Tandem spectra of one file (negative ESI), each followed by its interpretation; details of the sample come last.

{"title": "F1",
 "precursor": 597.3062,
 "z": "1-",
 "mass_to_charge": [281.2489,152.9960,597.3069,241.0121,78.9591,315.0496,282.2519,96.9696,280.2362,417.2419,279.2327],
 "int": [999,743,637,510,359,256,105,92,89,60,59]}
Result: Ion formula C27H50O12P-; adduct and structure open. Estimated probability 0.94.
Assigned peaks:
  m/z 597.3069 C27H50O12P- (precursor)
  m/z 417.2419 C21H38O6P- (loss of C6H12O6)
  m/z 281.2489 C18H33O2-
  m/z 279.2327 C18H31O2-
  m/z 152.9960 C3H6O5P-
  m/z 96.9696 H2O4P-
  m/z 78.9591 O3P-

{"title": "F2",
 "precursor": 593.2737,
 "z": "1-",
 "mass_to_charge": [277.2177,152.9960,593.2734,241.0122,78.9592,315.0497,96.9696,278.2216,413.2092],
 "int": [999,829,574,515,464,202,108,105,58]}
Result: Ion formula C27H46O12P-; adduct and structure open. Estimated probability 1.00.
Assigned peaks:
  m/z 593.2734 C27H46O12P- (precursor)
  m/z 413.2092 C21H34O6P- (loss of C6H12O6)
  m/z 277.2177 C18H29O2-
  m/z 152.9960 C3H6O5P-
  m/z 96.9696 H2O4P-
  m/z 78.9592 O3P-

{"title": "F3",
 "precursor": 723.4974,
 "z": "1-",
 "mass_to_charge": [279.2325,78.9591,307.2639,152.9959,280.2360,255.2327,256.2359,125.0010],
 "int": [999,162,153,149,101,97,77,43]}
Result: Ion formula C41H72O8P-; adduct and structure open. Estimated probability 0.97.
Assigned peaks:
  m/z 307.2639 C20H35O2-
  m/z 279.2325 C18H31O2-
  m/z 255.2327 C16H31O2-
  m/z 152.9959 C3H6O5P-
  m/z 125.0010 C2H6O4P-
  m/z 78.9591 O3P-

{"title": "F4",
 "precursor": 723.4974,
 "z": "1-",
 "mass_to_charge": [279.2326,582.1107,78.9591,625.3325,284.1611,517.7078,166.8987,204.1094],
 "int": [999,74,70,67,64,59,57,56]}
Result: Ion formula C41H72O8P-; adduct and structure open. Likely class: Glycerophospholipids. Estimated probability 0.97.
Assigned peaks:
  m/z 279.2326 C18H31O2-
  m/z 78.9591 O3P-
